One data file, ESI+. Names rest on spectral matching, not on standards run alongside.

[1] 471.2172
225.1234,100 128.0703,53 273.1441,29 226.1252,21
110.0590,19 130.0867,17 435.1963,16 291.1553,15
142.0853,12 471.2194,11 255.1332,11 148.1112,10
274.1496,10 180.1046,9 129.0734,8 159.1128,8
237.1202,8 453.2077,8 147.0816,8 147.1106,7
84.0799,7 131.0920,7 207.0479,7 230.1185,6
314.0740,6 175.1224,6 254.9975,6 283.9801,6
Ion formula C18H35N2O12+; adduct and structure open. Estimated probability 0.98. Retention 0.3 min.
Annotated peaks: 84.0799: C5H10N+ | 110.0590: C6H8NO+ | 128.0703: C6H10NO2+ | 130.0867: C6H12NO2+ | 142.0853: C7H12NO2+ | 148.1112: C10H14N+ | 159.1128: C7H15N2O2+ | 175.1224: C11H15N2+ | 225.1234: C11H17N2O3+ | 254.9975: C6H7O11+ | 255.1332: C12H19N2O4+ | 273.1441: C12H21N2O5+ | 291.1553: C12H23N2O6+ | 435.1963: C18H31N2O10+ | 453.2077: C18H33N2O11+ | 471.2194: C18H35N2O12+ (precursor)

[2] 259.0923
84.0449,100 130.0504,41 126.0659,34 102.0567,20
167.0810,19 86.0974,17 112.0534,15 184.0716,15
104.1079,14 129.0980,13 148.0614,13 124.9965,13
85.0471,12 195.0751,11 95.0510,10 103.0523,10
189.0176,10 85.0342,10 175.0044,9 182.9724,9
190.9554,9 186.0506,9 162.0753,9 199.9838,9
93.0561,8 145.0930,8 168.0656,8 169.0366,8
Ion formula C10H15N2O6+; adduct and structure open. Estimated probability 0.98. Retention 0.4 min.
Chance of each structure: .gamma.-Glutamyl-L-glutamic Acid, NC(CCC(=O)NC(CCC(=O)O)C(=O)O)C(=O)O as [M+H-H2O]+ (0.11) | O=C(O)CCC1N=C(O)C(CCC(=O)O)N=C1O as [M+H]+ (0.08) | PyroGlu-Glu, O=C(O)CCC(NC(=O)C1CCC(=O)N1)C(=O)O as [M+H]+ (0.06) | C#CC(O)C(NC(=O)CCC(N)C(=O)O)C(=O)O as [M+H]+ (0.03) | Glu-glu, NC(CCC(=O)O)C(=O)NC(CCC(=O)O)C(=O)O as [M+H-H2O]+ (0.03) | none of these (0.69)
Annotated peaks: 84.0449: C4H6NO+ | 130.0504: C5H8NO3+ | 162.0753: C6H12NO4+ | 167.0810: C8H11N2O2+ | 168.0656: C8H10NO3+ | 195.0751: C9H11N2O3+

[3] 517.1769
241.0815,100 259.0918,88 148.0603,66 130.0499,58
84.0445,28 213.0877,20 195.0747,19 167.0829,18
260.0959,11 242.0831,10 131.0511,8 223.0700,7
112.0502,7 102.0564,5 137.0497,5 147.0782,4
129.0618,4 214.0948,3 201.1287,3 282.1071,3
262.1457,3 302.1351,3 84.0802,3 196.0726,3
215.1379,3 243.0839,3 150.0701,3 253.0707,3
Ion formula C20H29N4O12+; adduct and structure open. Estimated probability 0.92. Retention 0.4 min.
Annotated peaks: 84.0445: C4H6NO+ | 112.0502: C4H6N3O+ | 130.0499: C5H8NO3+ | 148.0603: C5H10NO4+ | 223.0700: C10H11N2O4+ | 241.0815: C10H13N2O5+ | 259.0918: C10H15N2O6+

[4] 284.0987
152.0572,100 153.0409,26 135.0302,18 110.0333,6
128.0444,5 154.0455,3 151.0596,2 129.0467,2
Likely formula C10H13N5O5 ([M+H]+, ion C10H14N5O5+). Estimated probability 0.97. Retention 0.5 min.
Chance of each structure for C10H13N5O5 [M+H]+: Guanosine, Nc1nc2c(ncn2C2OC(CO)C(O)C2O)c(=O)[nH]1 (0.42) | none of these (0.58)
Annotated peaks: 128.0444: C4H6N3O2+ | 135.0302: C5H3N4O+ | 152.0572: C5H6N5O+ | 153.0409: C5H5N4O2+

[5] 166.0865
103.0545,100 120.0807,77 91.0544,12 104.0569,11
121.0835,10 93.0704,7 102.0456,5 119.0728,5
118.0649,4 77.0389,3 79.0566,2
C9H11NO2, seen as [M+H]+. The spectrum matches Phenylalanine, NC(Cc1ccccc1)C(=O)O (MSI level 2). Retention 0.5 min.
Annotated peaks: 91.0544: C7H7+ benzyl/tropylium | 93.0704: C7H9+ (piece *Cc1ccccc1) | 103.0545: C8H7+ | 120.0807: C8H10N+ phenylalanine immonium

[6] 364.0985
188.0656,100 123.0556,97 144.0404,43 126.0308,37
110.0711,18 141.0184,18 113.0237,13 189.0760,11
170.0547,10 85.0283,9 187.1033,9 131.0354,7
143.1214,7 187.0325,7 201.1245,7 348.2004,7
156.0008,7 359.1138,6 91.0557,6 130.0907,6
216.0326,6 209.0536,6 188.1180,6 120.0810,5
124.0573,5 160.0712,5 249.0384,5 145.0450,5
Likely formula C12H17N3O10 ([M+H]+, ion C12H18N3O10+). Likely class: Organooxygen compounds. Estimated probability 0.92. Retention 0.6 min.
Chance of each structure for C12H17N3O10 [M+H]+: O=C(O)C1OC(OCCn2c([N+](=O)[O-])cnc2CO)C(O)C(O)C1O (0.48) | O=C(O)C1OC(OCc2ncc([N+](=O)[O-])n2CCO)C(O)C(O)C1O (in silico) (0.08) | none of these (0.44)
Annotated peaks: 85.0283: C4H5O2+ | 110.0711: C5H8N3+ | 113.0237: C5H5O3+ | 120.0810: C8H10N+ | 123.0556: C6H7N2O+ | 126.0308: C6H6O3+• | 141.0184: C6H5O4+ | 144.0404: C4H6N3O3+ | 160.0712: C5H10N3O3+ | 170.0547: C6H8N3O3+ | 188.0656: C6H10N3O4+ | 189.0760: C8H13O5+

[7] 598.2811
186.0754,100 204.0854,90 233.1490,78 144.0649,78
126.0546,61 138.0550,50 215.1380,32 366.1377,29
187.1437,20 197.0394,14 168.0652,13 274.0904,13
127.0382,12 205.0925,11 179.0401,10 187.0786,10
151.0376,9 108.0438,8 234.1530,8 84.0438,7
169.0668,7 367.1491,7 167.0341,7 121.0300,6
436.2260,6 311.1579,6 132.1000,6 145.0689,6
Likely formula C24H43N3O14 ([M+H]+, ion C24H44N3O14+). Estimated probability 0.96. Retention 0.8 min.
Chance of each structure for C24H43N3O14 [M+H]+: CCC(C)C(NC(=O)C(N)C(C)OC1OC(CO)C(O)C(OC2OC(CO)C(O)C(O)C2O)C1NC(C)=O)C(=O)O (in silico) (0.08) | CC(=O)NC1C(OC(C)C(N)C(=O)NC(CC(C)C)C(=O)O)OC(CO)C(O)C1OC1OC(CO)C(O)C(O)C1O (in silico) (0.04) | none of these (0.88)
Annotated peaks: 84.0438: C4H6NO+ | 108.0438: C6H6NO+ | 126.0546: C6H8NO2+ | 127.0382: C6H7O3+ | 138.0550: C7H8NO2+ | 144.0649: C6H10NO3+ | 167.0341: C8H7O4+ | 168.0652: C8H10NO3+ | 186.0754: C8H12NO4+ | 187.1437: C9H19N2O2+ | 197.0394: C4H9N2O7+ | 204.0854: C8H14NO5+ | 215.1380: C10H19N2O3+ | 233.1490: C10H21N2O4+ | 366.1377: C14H24NO10+

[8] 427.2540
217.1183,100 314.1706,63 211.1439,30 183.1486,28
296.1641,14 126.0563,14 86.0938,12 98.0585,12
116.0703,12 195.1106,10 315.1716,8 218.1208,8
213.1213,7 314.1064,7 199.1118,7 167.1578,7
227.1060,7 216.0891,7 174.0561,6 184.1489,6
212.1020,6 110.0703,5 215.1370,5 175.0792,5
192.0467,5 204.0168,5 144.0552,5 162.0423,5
Likely formula C20H34N4O6 ([M+H]+, ion C20H35N4O6+). Likely class: Polypeptides. Estimated probability 0.94. Retention 1.6 min.
Chance of each structure for C20H34N4O6 [M+H]+: CC(C)CC(N)C(=O)N1CCCC1C(=O)N1CCCC1C(=O)NC(C(=O)O)C(C)O (in silico) (0.12) | CCC(C)C(N)C(=O)N1CCCC1C(=O)N1CCCC1C(=O)NC(C(=O)O)C(C)O (in silico) (0.08) | none of these (0.80)
Annotated peaks: 110.0703: C5H8N3+ | 116.0703: C5H10NO2+ | 144.0552: C8H6N3+ | 183.1486: C10H19N2O+ | 199.1118: C14H15O+ | 211.1439: C11H19N2O2+ | 212.1020: C9H14N3O3+ | 217.1183: C9H17N2O4+ | 227.1060: C15H15O2+ | 296.1641: C19H22NO2+ | 314.1706: C14H24N3O5+

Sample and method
Species: Mus musculus
Acquired on: impact
Genotype: ApoE knockout
Material: feces
Project: ApoE-Knockout Mice Hypoxia Antibiotics
